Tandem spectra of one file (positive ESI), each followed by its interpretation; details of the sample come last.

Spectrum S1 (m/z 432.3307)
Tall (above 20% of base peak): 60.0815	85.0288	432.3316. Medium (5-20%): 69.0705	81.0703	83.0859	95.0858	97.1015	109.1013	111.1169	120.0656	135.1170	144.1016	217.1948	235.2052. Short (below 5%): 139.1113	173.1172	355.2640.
Lipid: CAR 16:0;O2 (C23H45NO6, [M+H]+). Eluted at 11.0 min.
Peak assignments: m/z 432.3316 C23H46NO6+ (precursor) | m/z 235.2052 C16H27O+ loss of C7H19NO5 | m/z 217.1948 C16H25+ | m/z 144.1016 C7H14NO2+ | m/z 139.1113 C9H15O+ | m/z 135.1170 C10H15+ | m/z 120.0656 C4H10NO3+ | m/z 111.1169 C8H15+ | m/z 109.1013 C8H13+ | m/z 97.1015 C7H13+ | m/z 95.0858 C7H11+ | m/z 85.0288 C4H5O2+ | m/z 83.0859 C6H11+ | m/z 81.0703 C6H9+ | m/z 69.0705 C5H9+ | m/z 60.0815 C3H10N+

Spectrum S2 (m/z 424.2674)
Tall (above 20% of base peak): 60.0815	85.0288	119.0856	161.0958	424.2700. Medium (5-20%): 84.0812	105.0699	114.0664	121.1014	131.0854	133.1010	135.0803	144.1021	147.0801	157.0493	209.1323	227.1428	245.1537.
Level 3: CAR 16:4;O2 | C23H37NO6 | [M+H]+. The places of the oxygens and of any double bond are not determined. Eluted at 11.0 min.
Peak assignments: m/z 424.2700 C23H38NO6+ (precursor) | m/z 245.1537 C16H21O2+ loss of C7H17NO4 | m/z 227.1428 C16H19O+ loss of C7H19NO5 | m/z 209.1323 C16H17+ | m/z 161.0958 C11H13O+ | m/z 157.0493 C7H9O4+ | m/z 147.0801 C10H11O+ | m/z 144.1021 C7H14NO2+ | m/z 135.0803 C9H11O+ | m/z 133.1010 C10H13+ | m/z 131.0854 C10H11+ | m/z 121.1014 C9H13+ | m/z 119.0856 C9H11+ | m/z 105.0699 C8H9+ | m/z 85.0288 C4H5O2+ | m/z 84.0812 C5H10N+ | m/z 60.0815 C3H10N+

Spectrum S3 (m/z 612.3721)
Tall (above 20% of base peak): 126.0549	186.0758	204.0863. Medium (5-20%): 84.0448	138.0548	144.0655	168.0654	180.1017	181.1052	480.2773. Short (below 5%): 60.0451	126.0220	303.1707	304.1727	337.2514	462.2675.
Ion C32H54NO10+, likely [M+H]+ of C32H53NO10; structure open. Class: Steroids and steroid derivatives. Confidence 0.96. Eluted at 11.0 min.
Candidates for C32H53NO10 [M+H]+, with the chance of each: CC(=O)NC1C(OC2CCC3(C)C(C2)C(O)C(O)C2C4CCC(C(C)CCC(=O)O)C4(C)CCC23)OC(CO)C(O)C1O: 17% | CC(=O)NC1C(OC2CCC3(C)C(C2)CC(O)C2C3CC(O)C3(C)C(C(C)CCC(=O)O)CCC23)OC(CO)C(O)C1O: 11% | CC(=O)NC1C(OC2C(O)C3C4CCC(C(C)CCC(=O)O)C4(C)CCC3C3(C)CCC(O)CC23)OC(CO)C(O)C1O (in silico): 6% | not listed: 66%
Peak assignments: m/z 204.0863 C8H14NO5+ | m/z 186.0758 C8H12NO4+ | m/z 180.1017 C10H14NO2+ | m/z 168.0654 C8H10NO3+ | m/z 144.0655 C6H10NO3+ | m/z 138.0548 C7H8NO2+ | m/z 126.0549 C6H8NO2+ | m/z 84.0448 C4H6NO+ | m/z 60.0451 C2H6NO+

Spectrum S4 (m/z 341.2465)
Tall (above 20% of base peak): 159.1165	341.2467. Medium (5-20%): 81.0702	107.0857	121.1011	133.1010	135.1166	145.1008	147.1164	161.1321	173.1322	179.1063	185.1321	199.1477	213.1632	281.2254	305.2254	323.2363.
The ion is C23H33O2+. Class: Steroids and steroid derivatives. Confidence 1.00. Eluted at 11.0 min.
Peak assignments: m/z 341.2467 C23H33O2+ (precursor) | m/z 323.2363 C23H31O+ loss of H2O | m/z 305.2254 C23H29+ loss of 2 H2O | m/z 281.2254 C21H29+ loss of C2H4O2 | m/z 213.1632 C16H21+ loss of C7H12O2 | m/z 199.1477 C15H19+ loss of C8H14O2 | m/z 185.1321 C14H17+ loss of C9H16O2 | m/z 179.1063 C11H15O2+ loss of C12H18 | m/z 173.1322 C13H17+ loss of C10H16O2 | m/z 161.1321 C12H17+ loss of C11H16O2 | m/z 159.1165 C12H15+ loss of C11H18O2 | m/z 147.1164 C11H15+ loss of C12H18O2 | m/z 145.1008 C11H13+ loss of C12H20O2 | m/z 135.1166 C10H15+ | m/z 133.1010 C10H13+ | m/z 121.1011 C9H13+ | m/z 107.0857 C8H11+ | m/z 81.0702 C6H9+

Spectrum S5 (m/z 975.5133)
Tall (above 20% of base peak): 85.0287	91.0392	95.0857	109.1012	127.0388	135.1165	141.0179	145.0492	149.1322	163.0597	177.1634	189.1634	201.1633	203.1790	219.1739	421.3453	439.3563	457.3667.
The ion is C48H79O20+. Confidence 1.00. Eluted at 11.0 min.
Peak assignments: m/z 457.3667 C30H49O3+ | m/z 439.3563 C30H47O2+ | m/z 421.3453 C30H45O+ | m/z 219.1739 C15H23O+ | m/z 203.1790 C15H23+ | m/z 201.1633 C15H21+ | m/z 189.1634 C14H21+ | m/z 177.1634 C13H21+ | m/z 163.0597 C6H11O5+ | m/z 149.1322 C11H17+ | m/z 145.0492 C6H9O4+ | m/z 141.0179 C6H5O4+ | m/z 135.1165 C10H15+ | m/z 127.0388 C6H7O3+ | m/z 109.1012 C8H13+ | m/z 95.0857 C7H11+ | m/z 91.0392 C3H7O3+ | m/z 85.0287 C4H5O2+

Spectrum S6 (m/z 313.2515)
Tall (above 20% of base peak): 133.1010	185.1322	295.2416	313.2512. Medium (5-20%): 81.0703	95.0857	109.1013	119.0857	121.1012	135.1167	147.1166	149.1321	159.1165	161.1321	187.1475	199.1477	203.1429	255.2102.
The ion is C22H33O+. Confidence 1.00. Eluted at 11.1 min.
Peak assignments: m/z 313.2512 C22H33O+ (precursor) | m/z 295.2416 C22H31+ loss of H2O | m/z 255.2102 C19H27+ loss of C3H6O | m/z 203.1429 C14H19O+ loss of C8H14 | m/z 199.1477 C15H19+ loss of C7H14O | m/z 187.1475 C14H19+ loss of C8H14O | m/z 185.1322 C14H17+ loss of C8H16O | m/z 161.1321 C12H17+ loss of C10H16O | m/z 159.1165 C12H15+ loss of C10H18O | m/z 149.1321 C11H17+ loss of C11H16O | m/z 147.1166 C11H15+ loss of C11H18O | m/z 135.1167 C10H15+ loss of C12H18O | m/z 133.1010 C10H13+ loss of C12H20O | m/z 121.1012 C9H13+ loss of C13H20O | m/z 119.0857 C9H11+ loss of C13H22O | m/z 109.1013 C8H13+ | m/z 95.0857 C7H11+ | m/z 81.0703 C6H9+

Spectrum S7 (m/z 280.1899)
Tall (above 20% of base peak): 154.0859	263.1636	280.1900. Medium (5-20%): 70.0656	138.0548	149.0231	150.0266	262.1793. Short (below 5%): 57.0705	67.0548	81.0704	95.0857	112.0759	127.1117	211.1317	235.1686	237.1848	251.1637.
The ion is C16H26NO3+. Confidence 1.00. Eluted at 11.1 min.
Peak assignments: m/z 280.1900 C16H26NO3+ (precursor) | m/z 263.1636 C16H23O3+ loss of NH3 | m/z 262.1793 C16H24NO2+ loss of H2O | m/z 154.0859 C8H12NO2+ loss of C8H14O | m/z 149.0231 C8H5O3+ loss of C8H21N | m/z 138.0548 C7H8NO2+ loss of C9H18O | m/z 70.0656 C4H8N+ | m/z 57.0705 C4H9+

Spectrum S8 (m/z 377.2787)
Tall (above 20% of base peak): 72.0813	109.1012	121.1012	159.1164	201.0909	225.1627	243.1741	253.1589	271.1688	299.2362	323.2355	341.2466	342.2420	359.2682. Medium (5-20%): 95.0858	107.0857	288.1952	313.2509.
The ion is C22H37N2O3+. Confidence 0.99. Eluted at 11.1 min.
Peak assignments: m/z 359.2682 C22H35N2O2+ loss of H2O | m/z 342.2420 C22H32NO2+ loss of H2O + NH3 | m/z 299.2362 C21H31O+ loss of CH6N2O2 | m/z 288.1952 C18H26NO2+ loss of C4H11NO | m/z 243.1741 C17H23O+ loss of C5H14N2O2 | m/z 201.0909 C13H13O2+ loss of C9H24N2O | m/z 159.1164 C12H15+ | m/z 121.1012 C9H13+ | m/z 109.1012 C8H13+ | m/z 107.0857 C8H11+ | m/z 95.0858 C7H11+ | m/z 72.0813 C4H10N+

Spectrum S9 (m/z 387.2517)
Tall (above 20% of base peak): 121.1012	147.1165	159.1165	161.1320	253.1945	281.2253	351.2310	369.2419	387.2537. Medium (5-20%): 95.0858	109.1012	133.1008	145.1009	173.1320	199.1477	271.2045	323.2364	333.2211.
The ion is C24H35O4+. Confidence 1.00. Eluted at 11.1 min.
Peak assignments: m/z 387.2537 C24H35O4+ (precursor) | m/z 369.2419 C24H33O3+ loss of H2O | m/z 351.2310 C24H31O2+ loss of 2 H2O | m/z 333.2211 C24H29O+ loss of 3 H2O | m/z 323.2364 C23H31O+ loss of CH2O2 + H2O | m/z 281.2253 C21H29+ loss of C3H6O4 | m/z 271.2045 C19H27O+ loss of C5H8O3 | m/z 253.1945 C19H25+ loss of C5H10O4 | m/z 199.1477 C15H19+ loss of C9H16O4 | m/z 173.1320 C13H17+ | m/z 161.1320 C12H17+ | m/z 159.1165 C12H15+ | m/z 147.1165 C11H15+ | m/z 145.1009 C11H13+ | m/z 133.1008 C10H13+ | m/z 121.1012 C9H13+ | m/z 109.1012 C8H13+ | m/z 95.0858 C7H11+

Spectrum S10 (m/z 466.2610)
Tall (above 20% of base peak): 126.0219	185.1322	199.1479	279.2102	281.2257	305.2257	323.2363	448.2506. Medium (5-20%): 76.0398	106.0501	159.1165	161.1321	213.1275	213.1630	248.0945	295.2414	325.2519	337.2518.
The ion is C25H40NO5S+. Class: Steroids and steroid derivatives. Confidence 0.99. Eluted at 11.1 min.
Peak assignments: m/z 448.2506 C25H38NO4S+ loss of H2O | m/z 337.2518 C24H33O+ loss of CH7NO4S | m/z 325.2519 C23H33O+ loss of C2H7NO4S | m/z 323.2363 C23H31O+ loss of C2H9NO4S | m/z 305.2257 C23H29+ loss of C2H11NO5S | m/z 295.2414 C22H31+ loss of C3H9NO5S | m/z 281.2257 C21H29+ loss of C4H11NO5S | m/z 279.2102 C21H27+ loss of C4H13NO5S | m/z 248.0945 C10H18NO4S+ | m/z 213.1630 C16H21+ | m/z 213.1275 C15H17O+ | m/z 199.1479 C15H19+ | m/z 185.1322 C14H17+ | m/z 161.1321 C12H17+ | m/z 159.1165 C12H15+ | m/z 126.0219 C2H8NO3S+ | m/z 106.0501 C3H8NO3+ | m/z 76.0398 C2H6NO2+

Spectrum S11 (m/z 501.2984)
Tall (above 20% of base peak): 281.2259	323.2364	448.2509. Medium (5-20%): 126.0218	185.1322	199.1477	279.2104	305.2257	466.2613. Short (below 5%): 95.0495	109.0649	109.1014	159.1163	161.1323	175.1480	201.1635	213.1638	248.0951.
Ion C25H45N2O6S+, likely [M+NH4]+ of C25H41NO6S; structure open. Class: Steroids and steroid derivatives. Confidence 0.92. Eluted at 11.1 min.
Candidates for C25H41NO6S [M+NH4]+, with the chance of each: CC(CC(=O)NCCS(=O)(=O)O)C1C=CC2C3C(O)CC4CC(O)CCC4(C)C3CCC12C (in silico): 7% | CC12CCC3C(C(O)CC4CC(=O)CCC43C)C1CCC2CCCC(=O)NCCS(=O)(=O)O: 4% | CC(CC(=O)NCCS(=O)(=O)O)C1CCC2C3C=CC4CC(O)CCC4(C)C3CC(O)C12C (in silico): 3% | not listed: 86%
Peak assignments: m/z 466.2613 C25H40NO5S+ loss of H2O + NH3 | m/z 448.2509 C25H38NO4S+ loss of 2 H2O + NH3 | m/z 279.2104 C13H31N2O2S+ | m/z 248.0951 C10H18NO4S+ | m/z 201.1635 C15H21+ | m/z 199.1477 C15H19+ | m/z 185.1322 C14H17+ | m/z 175.1480 C13H19+ | m/z 161.1323 C12H17+ | m/z 159.1163 C12H15+ | m/z 126.0218 C2H8NO3S+ | m/z 109.0649 C7H9O+ | m/z 95.0495 C6H7O+

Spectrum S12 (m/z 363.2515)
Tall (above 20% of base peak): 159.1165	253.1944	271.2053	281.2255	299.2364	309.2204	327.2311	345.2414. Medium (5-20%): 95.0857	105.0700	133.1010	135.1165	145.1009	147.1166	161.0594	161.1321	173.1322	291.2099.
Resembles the [M+H-H2O]+ spectrum of aphidicolin (CC1(CO)C(O)CCC2(C)C1CCC1CC3CC12CCC3(O)CO, m/z 321.2424); the precursor differs by +C2H2O. Ion formula C22H35O4+. The formula is firmer than the structure. Eluted at 11.1 min.
Peak assignments: m/z 345.2414 C22H33O3+ loss of H2O | m/z 327.2311 C22H31O2+ loss of 2 H2O | m/z 309.2204 C22H29O+ loss of 3 H2O | m/z 299.2364 C21H31O+ loss of CH2O2 + H2O | m/z 173.1322 C13H17+ loss of C9H18O4 | m/z 161.1321 C12H17+ | m/z 159.1165 C12H15+ | m/z 147.1166 C11H15+ | m/z 145.1009 C11H13+ | m/z 135.1165 C10H15+ | m/z 133.1010 C10H13+ | m/z 105.0700 C8H9+ | m/z 95.0857 C7H11+

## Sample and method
Species: Mus musculus
Sample metadata: treatment: high-fat diet
Dataset: The effect of Hyperoside in High-fat Fed mus on Metabolism
Tags: hyperin, intestinal flora, transcriptomics, metabolomics
